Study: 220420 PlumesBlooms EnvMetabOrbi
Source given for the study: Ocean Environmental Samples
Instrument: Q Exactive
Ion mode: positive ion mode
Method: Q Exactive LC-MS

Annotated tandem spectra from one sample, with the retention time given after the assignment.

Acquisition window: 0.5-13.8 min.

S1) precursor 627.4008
107.0857 4 C8H11+
114.0915 5 C6H12NO+
136.1123 18 C9H14N+
162.1280 10 C11H16N+
198.1493 5 C11H20NO2+
256.1700 12 C17H22NO+
274.1805 82 C17H24NO2+
292.2269 9 C18H30NO2+
310.2378 10 C18H32NO3+
336.2173 4 C19H30NO4+
354.2277 4 C19H32NO5+
583.4110 22 C35H55N2O5+
627.4012 100 C36H55N2O7+ precursor
Annotation: Ion C36H55N2O7+, likely [M+H]+ of C36H54N2O7; structure open. Retention 7.3 min.

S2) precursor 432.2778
81.0702 36 C6H9+
83.0495 27 C5H7O+
93.0701 19 C7H9+
95.0493 19 C6H7O+
95.0857 39 C7H11+
97.0650 15 C6H9O+
105.0700 13 C8H9+
107.0859 24 C8H11+
109.0649 18 C7H9O+
109.1013 34 C8H13+
119.0856 15 C9H11+
121.0648 12 C8H9O+
121.1014 23 C9H13+
123.0804 15 C8H11O+
123.1172 19 C9H15+
125.0597 13 C7H9O2+
126.0221 100 C2H8NO3S+
127.0757 12 C7H11O2+
133.1012 17
135.0808 16 C9H11O+
135.1172 12 C10H15+
147.0805 12 C10H11O+
149.0960 13 C10H13O+
159.0805 14 C11H11O+
159.1172 12 C12H15+
161.0963 16 C11H13O+
163.1118 18 C11H15O+
165.0916 13 C10H13O2+
173.1322 12 C13H17+
208.0644 29 C7H14NO4S+
245.1160 12
351.1449 12
365.1591 11
383.1734 13
397.1996 21
415.2200 12
Annotation: Best ion formula, uncertain: C22H42NO5S+. Retention 8.1 min.

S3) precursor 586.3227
79.0546 25 C6H7+
81.0702 24 C6H9+
83.0494 26 C5H7O+
91.0542 28 C7H7+
93.0700 29 C7H9+
95.0492 31 C6H7O+
97.0649 31 C6H9O+
105.0702 27 C8H9+
107.0858 24 C8H11+
109.0649 85 C7H9O+
111.0441 40 C6H7O2+
119.0854 23 C9H11+
125.0600 36 C7H9O2+
129.0698 24 C10H9+
131.0854 25 C10H11+
133.1013 40
135.0807 23 C9H11O+
143.0855 23 C11H11+
145.1014 29
147.0806 21 C10H11O+
151.0756 27 C9H11O2+
153.0551 31 C8H9O3+
155.0705 32 C8H11O3+
157.0862 52 C8H13O3+
169.0860 43 C9H13O3+
169.1014 23 C13H13+
171.1166 35 C13H15+
183.1016 38 C10H15O3+
187.0968 100 C9H15O4+
219.1012 29 C13H15O3+
221.1157 21
245.1167 24 C15H17O3+
287.1651 28 C18H23O3+
455.2444 32 C27H35O6+
473.2545 58 C27H37O7+
491.2680 21
Annotation: Ion C29H48NO11+, likely [M+NH4]+ of C29H44O11; structure open. Retention 7.5 min.

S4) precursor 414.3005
79.0545 4 C6H7+
81.0575 5
81.0702 4 C6H9+
93.0700 5 C7H9+
94.0652 4 C6H8N+
95.0493 7 C6H7O+
96.0809 89 C6H10N+
98.0966 7 C6H12N+
107.0857 5 C8H11+
109.0650 6 C7H9O+
109.1012 4 C8H13+
121.1014 4 C9H13+
126.0916 4 C7H12NO+
133.1014 4
145.1014 4
157.1015 4 C12H13+
163.1119 4 C11H15O+
181.1226 10 C11H17O2+
287.1283 5
301.1436 5
305.1385 4
319.1546 6
320.2589 7 C20H34NO2+
329.1758 5
347.1489 6
347.1866 6
361.1643 4
361.2021 4
365.1603 7
379.1753 7
396.2905 17 C26H38NO2+
414.3011 100 C26H40NO3+ precursor
Annotation: Composition C26H40NO3+; not identified further. Retention 7.5 min.

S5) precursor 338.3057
84.0810 17 C5H10N+
85.0650 13 C5H9O+
99.0806 7 C6H11O+
100.0758 10 C5H10NO+
102.0915 3 C5H12NO+
109.1013 4 C8H13+
114.0916 16 C6H12NO+
138.1280 44 C9H16N+
145.1012 3
151.0755 4 C9H11O2+
166.1593 10 C11H20N+
168.1386 36 C10H18NO+
170.1542 14 C10H20NO+
173.0961 4
186.1495 4 C10H20NO2+
214.1806 7 C12H24NO2+
235.1322 3
236.1367 7
236.2007 3 C15H26NO+
238.2170 22 C15H28NO+
243.1385 4
254.2117 13 C15H28NO2+
257.1537 5
261.1489 3
268.2275 45 C16H30NO2+
270.2432 23 C16H32NO2+
275.1642 6
285.1489 4
285.1851 3
289.1436 4
303.1591 14
303.1954 4
306.1738 3
306.2075 3
321.1698 16
338.3058 100 C21H40NO2+ precursor
Annotation: Composition C21H40NO2+; not identified further. Retention 7.7 min.

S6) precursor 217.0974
157.0763 9 C10H9N2+
159.0920 8 C10H11N2+
175.0869 89 C10H11N2O+
203.0818 23 C11H11N2O2+
217.0977 100 C12H13N2O2+ precursor
Annotation: Composition C12H13N2O2+; not identified further. Likely class: Diazanaphthalenes. Retention 7.4 min.
